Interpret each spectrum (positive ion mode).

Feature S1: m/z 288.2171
83.0857 | 39 <C6H11+>; 88.0757 | 3; 100.1121 | 21 <C6H14N+>; 106.0863 | 6 <C4H12NO2+>; 107.0856 | 3; 109.1013 | 2; 118.1227 | 100 <C6H16NO+>; 135.1169 | 4; 144.1021 | 10 <C7H14NO2+>; 153.1276 | 2; 211.1697 | 3; 239.1644 | 31 <C14H23O3+ (CH7NO lost)>; 270.2429 | 43
Annotation?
Composition C15H30NO4+; not identified further. Elutes at 9.0 min.

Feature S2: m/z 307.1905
83.0493 | 17; 93.0701 | 15 <C7H9+>; 95.0857 | 17 <C7H11+>; 105.0701 | 15 <C8H9+>; 107.0857 | 21 <C8H11+>; 109.0650 | 19 <C7H9O+>; 109.1013 | 28 <C8H13+>; 119.0856 | 24 <C9H11+>; 121.1014 | 30 <C9H13+>; 133.1012 | 22 <C10H13+>; 135.1167 | 15; 143.0857 | 17 <C11H11+>; 145.1012 | 25 <C11H13+>; 147.0808 | 17 <C10H11O+>; 147.1166 | 14 <C11H15+>; 151.1114 | 15 <C10H15O+>; 159.1169 | 35 <C12H15+>; 161.0962 | 17 <C11H13O+>; 163.1119 | 20 <C11H15O+>; 171.1169 | 16 <C13H15+>; 173.1327 | 16; 175.1120 | 24 <C12H15O+>; 175.1481 | 14 <C13H19+>; 185.1325 | 27 <C14H17+>; 187.1118 | 14 <C13H15O+>; 187.1485 | 17 <C14H19+>; 219.1738 | 17 <C15H23O+ (C3H4O3 lost)>; 225.0429 | 15; 229.1591 | 19 <C16H21O+ (C2H6O3 lost)>; 231.1382 | 57 <C15H19O2+ (C3H8O2 lost)>; 243.1748 | 28 <C17H23O+ (CH2O2 + H2O lost)>; 247.1695 | 36 <C16H23O2+ (C2H4O2 lost)>; 261.1854 | 37 <C17H25O2+ (CH2O2 lost)>; 269.0335 | 15; 271.1689 | 35 <C18H23O2+ (2 H2O lost)>; 289.1798 | 100 <C18H25O3+ (H2O lost)>
What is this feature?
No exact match. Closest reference: parthenolide, C=C1C(=O)OC2C1CCC(C)=CCCC1(C)OC21 ([M+H]+ 249.1485), shifted by +58.0419 (+C3H6O). Formula C18H26O4, [M+H]+. The formula is firmer than the structure. Elutes at 9.0 min.

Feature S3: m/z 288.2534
79.0546 | 3; 81.0699 | 3; 83.0857 | 30 <C6H11+>; 85.1013 | 8 <C6H13+>; 88.0758 | 39 <C4H10NO+>; 93.0701 | 3; 95.0856 | 3; 97.0649 | 4; 100.1122 | 15 <C6H14N+>; 102.0916 | 2; 106.0863 | 100 <C4H12NO2+>; 107.0853 | 4; 109.1009 | 4 <C8H13+>; 113.0594 | 3; 118.1227 | 70 <C6H16NO+>; 119.0853 | 3; 123.1167 | 2; 135.1165 | 4; 144.1019 | 7 <C7H14NO2+>; 161.1326 | 3; 185.1328 | 3; 188.1147 | 3; 211.1120 | 3; 221.1540 | 10; 228.1113 | 3; 228.1474 | 3; 229.1244 | 3; 239.1642 | 44; 242.1610 | 5; 243.1359 | 2; 254.1280 | 5; 270.1555 | 6; 270.1863 | 3; 270.2428 | 36 <C16H32NO2+ (H2O lost)>; 270.2740 | 4; 271.1320 | 4
Identity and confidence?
Composition C16H34NO3+; not identified further. Elutes at 9.0 min.
Possible structures for C16H33NO3 [M+H]+ (probability): Lauryl diethanolamide, CCCCCCCCCCCC(=O)N(CCO)CCO (0.44) | not listed (0.56)

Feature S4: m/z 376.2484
109.1012 | 14 <C8H13+>; 111.1169 | 25 <C8H15+>; 159.0806 | 14 <C11H11O+>; 171.1168 | 2; 173.0964 | 2; 185.0961 | 8 <C13H13O+>; 199.1115 | 2; 203.0704 | 12 <C12H11O3+>; 225.1638 | 5 <C17H21+>; 229.0867 | 2; 267.1743 | 5 <C19H23O+>; 269.1905 | 13 <C19H25O+>; 285.1856 | 4; 295.1688 | 5 <C20H23O2+ (C2H11NO2 lost)>; 313.1803 | 20 <C20H25O3+ (C2H9NO lost)>; 331.1907 | 100 <C20H27O4+ (C2H7N lost)>; 341.1746 | 5; 359.1862 | 7; 376.2527 | 17 <precursor>
What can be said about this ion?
Composition C22H34NO4+; not identified further. Elutes at 9.0 min.

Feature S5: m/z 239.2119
79.0546 | 9 <C6H7+>; 81.0700 | 11 <C6H9+>; 85.0650 | 16 <C5H9O+>; 85.1015 | 4 <C6H13+>; 89.0597 | 4; 93.0701 | 11 <C7H9+>; 95.0856 | 14 <C7H11+>; 96.0808 | 6 <C6H10N+>; 105.0701 | 5 <C8H9+>; 107.0854 | 10 <C8H11+>; 109.0649 | 8 <C7H9O+>; 109.1012 | 10 <C8H13+>; 110.0963 | 10 <C7H12N+>; 119.0858 | 7 <C9H11+>; 121.1014 | 13 <C9H13+>; 123.0805 | 26 <C8H11O+>; 124.1122 | 15 <C8H14N+>; 133.1014 | 4; 135.1168 | 8 <C10H15+>; 137.0962 | 20 <C9H13O+>; 138.1278 | 31 <C9H16N+>; 151.0754 | 5; 152.1435 | 14 <C10H18N+ (C4H9NO lost)>; 161.1325 | 4; 163.1115 | 6; 165.0909 | 4; 177.1645 | 6 <C13H21+ (CH6N2O lost)>; 179.1069 | 10; 193.1223 | 14; 194.1905 | 100 <C13H24N+ (CH3NO lost)>; 204.1753 | 8 <C14H22N+ (H2O + NH3 lost)>; 221.1537 | 17; 221.1898 | 4; 222.1854 | 10 <C14H24NO+ (NH3 lost)>; 224.0946 | 4; 239.2127 | 12 <precursor>
Which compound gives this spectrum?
Composition C14H27N2O+; not identified further. Elutes at 9.1 min.

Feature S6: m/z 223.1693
79.0545 | 21 <C6H7+>; 81.0701 | 29 <C6H9+>; 83.0492 | 10 <C5H7O+>; 83.0856 | 12 <C6H11+>; 91.0543 | 16 <C7H7+>; 93.0700 | 29 <C7H9+>; 95.0855 | 29 <C7H11+>; 97.0648 | 69 <C6H9O+>; 105.0699 | 27 <C8H9+>; 107.0855 | 27 <C8H11+>; 109.0649 | 7 <C7H9O+>; 109.1013 | 17 <C8H13+>; 111.0805 | 14 <C7H11O+>; 117.0697 | 6 <C9H9+>; 119.0856 | 20 <C9H11+>; 121.1012 | 50 <C9H13+>; 123.0804 | 15 <C8H11O+>; 125.0961 | 9 <C8H13O+ (C6H10O lost)>; 131.0855 | 40; 133.1011 | 6 <C10H13+ (C4H10O2 lost)>; 135.1169 | 9 <C10H15+ (C4H8O2 lost)>; 137.0957 | 5 <C9H13O+ (C5H10O lost)>; 139.1115 | 7 <C9H15O+ (C5H8O lost)>; 145.1012 | 32 <C11H13+ (C3H10O2 lost)>; 147.1169 | 88 <C11H15+ (C3H8O2 lost)>; 149.0235 | 61; 159.1171 | 9 <C12H15+ (C2H8O2 lost)>; 161.1329 | 7 <C12H17+ (C2H6O2 lost)>; 163.1485 | 12 <C12H19+ (C2H4O2 lost)>; 165.1278 | 5 <C11H17O+ (C3H6O lost)>; 176.9811 | 8; 177.0547 | 11; 187.1482 | 76 <C14H19+ (2 H2O lost)>; 199.9959 | 6; 205.1589 | 18 <C14H21O+ (H2O lost)>; 223.1692 | 100 <precursor>
What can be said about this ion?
Composition C14H23O2+; not identified further. Elutes at 9.2 min.

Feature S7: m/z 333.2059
81.0701 | 11 <C6H9+>; 85.0650 | 7 <C5H9O+>; 93.0702 | 9 <C7H9+>; 95.0856 | 12 <C7H11+>; 107.0855 | 11 <C8H11+>; 109.1012 | 11 <C8H13+>; 119.0855 | 12 <C9H11+>; 121.1016 | 14 <C9H13+>; 123.0807 | 8 <C8H11O+>; 133.1014 | 14 <C10H13+>; 135.0808 | 8 <C9H11O+>; 145.1013 | 11 <C11H13+>; 149.0964 | 7 <C10H13O+>; 157.1014 | 9 <C12H13+>; 159.1167 | 12 <C12H15+>; 171.1167 | 17 <C13H15+>; 173.1325 | 13 <C13H17+>; 185.1329 | 14 <C14H17+>; 187.1121 | 7 <C13H15O+>; 187.1485 | 8; 213.1277 | 10 <C15H17O+>; 213.1641 | 7 <C16H21+>; 217.1223 | 8 <C14H17O2+>; 227.1427 | 8 <C16H19O+>; 227.1800 | 8 <C17H23+>; 231.1384 | 9; 255.1737 | 9; 259.1331 | 8; 269.1902 | 16 <C19H25O+ (CH2O2 + H2O lost)>; 273.1500 | 9; 273.1860 | 13 <C18H25O2+ (C2H4O2 lost)>; 287.2007 | 14 <C19H27O2+ (CH2O2 lost)>; 297.1851 | 20 <C20H25O2+ (2 H2O lost)>; 315.1591 | 11; 315.1958 | 47 <C20H27O3+ (H2O lost)>; 333.2061 | 100 <precursor>
Best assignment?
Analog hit: 3,8,12,16-tetramethyl-7,18-dioxatricyclo[13.3.0.06,8]octadeca-2,11,15-trien-17-one | CC1=CCCC2(C)OC2CCC(C)=CC2OC(=O)C(C)=C2CC1 | [M+H]+ | delta +15.9949 | +O. That gives C20H28O4 ([M+H]+). Treat the relationship as a lead only. Elutes at 9.2 min.

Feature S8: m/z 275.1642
95.0858 | 12 <C7H11+>; 105.0701 | 8 <C8H9+>; 107.0856 | 8 <C8H11+>; 109.1014 | 10 <C8H13+>; 119.0856 | 11 <C9H11+>; 121.1012 | 8 <C9H13+>; 133.1016 | 10 <C10H13+>; 143.0855 | 9 <C11H11+>; 145.1012 | 18 <C11H13+>; 157.1014 | 22 <C12H13+>; 159.1169 | 22 <C12H15+>; 169.1588 | 21; 171.1169 | 20 <C13H15+>; 173.0970 | 12 <C12H13O+>; 173.1327 | 17 <C13H17+>; 175.1117 | 12 <C12H15O+>; 177.0908 | 9 <C11H13O2+ (C6H10O lost)>; 185.0967 | 9; 187.1122 | 10 <C13H15O+ (C4H8O2 lost)>; 187.1483 | 16 <C14H19+ (C3H4O3 lost)>; 197.1328 | 8 <C15H17+ (C2H6O3 lost)>; 199.1120 | 8 <C14H15O+ (C3H8O2 lost)>; 201.0909 | 8 <C13H13O2+ (C4H10O lost)>; 201.1278 | 12 <C14H17O+ (C3H6O2 lost)>; 203.1065 | 14 <C13H15O2+ (C4H8O lost)>; 210.9504 | 16; 211.1482 | 19 <C16H19+ (CH2O2 + H2O lost)>; 213.1638 | 17 <C16H21+ (CH2O3 lost)>; 215.1077 | 10 <C14H15O2+ (C3H8O lost)>; 215.1435 | 18 <C15H19O+ (C2H4O2 lost)>; 217.1228 | 16 <C14H17O2+ (C3H6O lost)>; 229.1588 | 31 <C16H21O+ (CH2O2 lost)>; 239.1434 | 9 <C17H19O+ (2 H2O lost)>; 257.1539 | 46 <C17H21O2+ (H2O lost)>; 257.1887 | 15; 275.1642 | 100 <precursor>
Which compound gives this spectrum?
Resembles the [M+H]+ spectrum of parthenolide (C=C1C(=O)OC2C1CCC(C)=CCCC1(C)OC21, m/z 249.1485); the precursor differs by +C2H2. Ion C17H23O3+, neutral C17H22O3. The scaffold is a hypothesis. Elutes at 9.2 min.

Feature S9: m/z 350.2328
95.0855 | 6 <C7H11+>; 105.0701 | 5 <C8H9+>; 107.0856 | 7 <C8H11+>; 109.1013 | 100 <C8H13+>; 111.0805 | 5 <C7H11O+>; 119.0858 | 5 <C9H11+>; 121.1013 | 35 <C9H13+>; 133.1012 | 22 <C10H13+>; 135.0806 | 11 <C9H11O+>; 145.1012 | 4 <C11H13+>; 147.0803 | 5 <C10H11O+>; 153.0911 | 10 <C9H13O2+>; 159.1168 | 4 <C12H15+>; 161.0962 | 29 <C11H13O+>; 163.1118 | 53 <C11H15O+>; 165.0910 | 9 <C10H13O2+>; 173.0961 | 5 <C12H13O+>; 179.1065 | 15 <C11H15O2+>; 181.1225 | 22 <C11H17O2+>; 187.1481 | 13 <C14H19+>; 189.0910 | 10 <C12H13O2+>; 207.1017 | 79 <C12H15O3+>; 213.1284 | 5; 215.1438 | 9 <C15H19O+>; 225.1123 | 36 <C12H17O4+>; 227.1799 | 5 <C17H23+>; 255.1745 | 7 <C18H23O+ (C2H9NO3 lost)>; 269.1901 | 8 <C19H25O+ (CH7NO3 lost)>; 287.1656 | 4; 287.2003 | 29 <C19H27O2+ (CH5NO2 lost)>; 297.1852 | 15 <C20H25O2+ (2 H2O + NH3 lost)>; 309.1453 | 7; 315.1955 | 33 <C20H27O3+ (H2O + NH3 lost)>; 333.1689 | 8; 333.2063 | 28 <C20H29O4+ (NH3 lost)>; 350.2351 | 19 <precursor>
Annotation?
Likely formula C20H28O4 ([M+NH4]+, ion C20H32NO4+). Elutes at 9.3 min.

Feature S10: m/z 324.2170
95.0856 | 4; 101.0962 | 4 <C6H13O+>; 107.0854 | 2; 109.1013 | 3; 117.0911 | 3; 121.1016 | 4; 123.0804 | 3; 123.1167 | 3; 125.0599 | 3; 133.1010 | 3; 135.0805 | 6 <C9H11O+>; 147.1169 | 3; 153.0911 | 2; 159.1168 | 2; 161.0962 | 3; 165.0912 | 2; 175.1485 | 4; 177.1276 | 4; 179.1067 | 2; 187.1480 | 5 <C14H19+>; 203.1432 | 8 <C14H19O+>; 205.1229 | 3; 205.1589 | 12 <C14H21O+>; 215.1435 | 4; 231.1380 | 6 <C15H19O2+ (C3H11NO2 lost)>; 233.1539 | 100 <C15H21O2+ (C3H9NO2 lost)>; 243.1749 | 4 <C17H23O+ (CH7NO3 lost)>; 249.1486 | 9 <C15H21O3+ (C3H9NO lost)>; 261.1851 | 14 <C17H25O2+ (CH5NO2 lost)>; 271.1697 | 4; 289.1797 | 21 <C18H25O3+ (H2O + NH3 lost)>; 307.1541 | 4; 307.1899 | 28 <C18H27O4+ (NH3 lost)>; 324.2179 | 2 <precursor>
What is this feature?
Likely formula C18H26O4 ([M+NH4]+, ion C18H30NO4+). Elutes at 9.3 min.

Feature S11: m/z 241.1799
79.0545 | 8 <C6H7+>; 81.0701 | 20 <C6H9+>; 83.0856 | 7 <C6H11+>; 85.0651 | 7; 91.0543 | 18 <C7H7+>; 93.0700 | 15 <C7H9+>; 95.0856 | 27 <C7H11+>; 97.0650 | 15 <C6H9O+>; 99.0801 | 5 <C6H11O+>; 105.0701 | 10 <C8H9+>; 107.0856 | 16 <C8H11+>; 109.0649 | 10 <C7H9O+>; 109.1014 | 14 <C8H13+>; 111.0806 | 11 <C7H11O+>; 119.0855 | 7 <C9H11+>; 121.1013 | 32 <C9H13+>; 123.0806 | 6 <C8H11O+>; 125.0963 | 12 <C8H13O+>; 131.0856 | 18 <C10H11+>; 133.1013 | 100; 135.1171 | 8 <C10H15+>; 139.1118 | 19 <C9H15O+>; 145.1013 | 14 <C11H13+ (C3H12O3 lost)>; 147.1170 | 12 <C11H15+ (C3H10O3 lost)>; 149.0958 | 5; 149.1325 | 16 <C11H17+ (C3H8O3 lost)>; 151.1118 | 6 <C10H15O+ (C4H10O2 lost)>; 159.1169 | 18 <C12H15+ (C2H10O3 lost)>; 167.1427 | 7 <C11H19O+ (C3H6O2 lost)>; 177.1638 | 17 <C13H21+ (CH2O2 + H2O lost)>; 187.1483 | 73 <C14H19+ (3 H2O lost)>; 200.2374 | 15; 205.1589 | 37 <C14H21O+ (2 H2O lost)>; 209.0601 | 19; 223.1694 | 99 <C14H23O2+ (H2O lost)>; 241.1803 | 11 <precursor>
What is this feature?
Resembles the [M+H]+ spectrum of FA 18:2;O (m/z 297.2424); the precursor differs by -C4H8. Likely C14H24O3, observed as [M+H]+. The formula is firmer than the structure. Elutes at 9.3 min.

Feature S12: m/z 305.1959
83.0493 | 12 <C5H7O+>; 89.0234 | 2; 89.0598 | 25 <C4H9O2+>; 97.0649 | 6 <C6H9O+>; 99.0805 | 5 <C6H11O+>; 101.0597 | 3; 101.0962 | 3; 103.0390 | 2; 107.0703 | 4; 111.0441 | 55 <C6H7O2+>; 115.0754 | 45 <C6H11O2+>; 127.0756 | 2; 129.0546 | 31 <C6H9O3+>; 143.0703 | 17 <C7H11O3+>; 145.1224 | 11 <C8H17O2+>; 155.0703 | 57 <C8H11O3+>; 157.0863 | 2; 161.0809 | 19 <C7H13O4+>; 163.1329 | 10 <C8H19O3+>; 173.0813 | 3; 187.0966 | 100 <C9H15O4+>; 217.1067 | 4 <C10H17O5+ (C5H12O lost)>; 287.1645 | 2
Best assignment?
Likely formula C15H28O6 ([M+H]+, ion C15H29O6+). Elutes at 9.3 min.

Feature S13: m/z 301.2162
81.0702 | 2 <C6H9+>; 93.0698 | 4 <C7H9+>; 95.0859 | 3 <C7H11+>; 105.0703 | 2 <C8H9+>; 107.0855 | 3 <C8H11+>; 113.0598 | 15 <C6H9O2+>; 119.0855 | 4 <C9H11+>; 121.1009 | 3 <C9H13+>; 123.0806 | 2 <C8H11O+>; 135.0804 | 4 <C9H11O+>; 137.0962 | 2 <C9H13O+>; 145.1015 | 2 <C11H13+>; 147.1170 | 2 <C11H15+>; 159.1169 | 2 <C12H15+>; 161.0958 | 2 <C11H13O+>; 163.1119 | 2 <C11H15O+>; 165.1271 | 2 <C11H17O+>; 173.1322 | 2 <C13H17+>; 183.1171 | 2 <C14H15+>; 185.1325 | 2 <C14H17+>; 187.1474 | 2 <C14H19+>; 197.1325 | 2 <C15H17+>; 199.1108 | 2; 199.1481 | 2 <C15H19+>; 205.1586 | 2 <C14H21O+ (C6H8O lost)>; 209.1317 | 2; 215.1437 | 2 <C15H19O+ (C5H10O lost)>; 237.1651 | 2; 240.2328 | 3; 241.1572 | 3; 243.1729 | 2; 245.1533 | 2 <C16H21O2+ (C4H8 lost)>; 255.1745 | 7 <C18H23O+ (C2H6O lost)>; 283.1684 | 5; 283.2051 | 3 <C20H27O+ (H2O lost)>; 301.2157 | 100 <precursor>
Identity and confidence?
Composition C20H29O2+; not identified further. Elutes at 9.4 min.
Possible structures for C20H28O2 [M+H]+ (probability): Etynodiol, C#CC1(O)CCC2C3CCC4=CC(O)CCC4C3CCC21C (0.39) | not listed (0.61)

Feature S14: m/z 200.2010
85.1013 | 1; 88.0758 | 52 <C4H10NO+>; 88.9685 | 4; 90.9479 | 2; 106.9790 | 1; 107.9503 | 1; 116.1434 | 3 <C7H18N+ (C5H8O lost)>; 117.9597 | 2; 125.0024 | 1; 125.9611 | 2; 128.9509 | 15; 130.1227 | 11 <C7H16NO+ (C5H10 lost)>; 135.9450 | 7; 146.9613 | 15; 153.9560 | 5; 158.9612 | 7; 176.9722 | 3; 200.2010 | 100 <precursor>
What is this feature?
Likely formula C12H25NO ([M+H]+, ion C12H26NO+). Elutes at 9.6 min.

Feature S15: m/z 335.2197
94.1034 | 2; 111.0056 | 2 <C3H4NaO3+>; 119.0855 | 3 <C9H11+>; 123.0805 | 4 <C8H11O+>; 179.1052 | 2 <C9H16NaO2+>; 222.1114 | 2; 241.1611 | 2; 247.2035 | 21 <C15H28NaO+ (C3H4O3 lost)>; 247.9182 | 2; 273.2189 | 7 <C17H30NaO+ (CH2O3 lost)>; 317.1759 | 4; 317.2092 | 23 <C18H30NaO3+ (H2O lost)>; 335.2195 | 100 <precursor>
What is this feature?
Likely formula C18H32O4 ([M+Na]+, ion C18H32NaO4+). Elutes at 9.7 min.

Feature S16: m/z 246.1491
94.0652 | 32 <C6H8N+>; 109.0647 | 2; 111.0442 | 100 <C6H7O2+>; 146.0600 | 24 <C9H8NO+>; 158.0966 | 11 <C11H12N+ (C4H8O2 lost)>; 169.0857 | 3; 186.0915 | 21 <C12H12NO+ (C3H8O lost)>; 204.1022 | 19 <C12H14NO2+ (C3H6 lost)>; 214.1222 | 2; 246.1492 | 23 <precursor>
Which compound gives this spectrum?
Composition C15H20NO2+; not identified further. Elutes at 9.7 min.

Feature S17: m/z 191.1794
79.0542 | 3; 81.0702 | 6 <C6H9+>; 83.0858 | 22 <C6H11+>; 93.0700 | 18 <C7H9+ (C7H14 lost)>; 95.0857 | 32 <C7H11+ (C7H12 lost)>; 97.1014 | 13 <C7H13+ (C7H10 lost)>; 105.0699 | 4 <C8H9+ (C6H14 lost)>; 105.9629 | 13; 107.0857 | 45 <C8H11+ (C6H12 lost)>; 109.1013 | 28 <C8H13+ (C6H10 lost)>; 119.0860 | 3; 121.1013 | 82 <C9H13+ (C5H10 lost)>; 123.0924 | 3; 123.1172 | 2; 135.1169 | 79 <C10H15+ (C4H8 lost)>; 140.0304 | 11; 149.1330 | 21 <C11H17+ (C3H6 lost)>; 150.0146 | 3; 150.0261 | 3; 168.0250 | 12; 173.1324 | 2; 191.1797 | 100 <precursor>
What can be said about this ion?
Composition C14H23+; not identified further. Elutes at 9.7 min.

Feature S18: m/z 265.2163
81.0701 | 33 <C6H9+>; 85.0649 | 18 <C5H9O+>; 93.0702 | 12 <C7H9+>; 95.0857 | 100 <C7H11+>; 97.0650 | 40 <C6H9O+>; 97.1013 | 13 <C7H13+>; 107.0856 | 31 <C8H11+>; 109.1013 | 93 <C8H13+>; 111.1168 | 46 <C8H15+>; 119.0857 | 39 <C9H11+>; 121.1015 | 21 <C9H13+>; 123.0807 | 65 <C8H11O+>; 123.1171 | 29 <C9H15+>; 125.0207 | 10; 125.0966 | 18 <C8H13O+>; 133.1017 | 19 <C10H13+>; 145.1007 | 12 <C11H13+>; 147.1171 | 20 <C11H15+>; 149.1329 | 39 <C11H17+>; 151.1483 | 94 <C11H19+>; 159.1168 | 16; 163.1120 | 19 <C11H15O+>; 172.1561 | 12; 173.1335 | 14; 189.1639 | 36 <C14H21+ (C3H8O2 lost)>; 191.1059 | 26; 207.1365 | 12; 209.1181 | 26; 219.1736 | 17 <C15H23O+ (C2H6O lost)>; 247.1706 | 22; 265.2149 | 78 <precursor>
What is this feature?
Composition C17H29O2+; not identified further. Elutes at 9.7 min.

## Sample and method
Source given for the study: environmental samples
Acquired on: Q Exactive
Study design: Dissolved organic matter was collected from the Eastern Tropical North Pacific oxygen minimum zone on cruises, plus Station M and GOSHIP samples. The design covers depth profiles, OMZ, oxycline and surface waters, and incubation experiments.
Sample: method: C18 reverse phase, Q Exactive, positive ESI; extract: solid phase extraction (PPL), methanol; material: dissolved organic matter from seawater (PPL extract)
Project: Lab ETNP 2017 and 2018
Keywords: DOM, marine metabolomes
MassIVE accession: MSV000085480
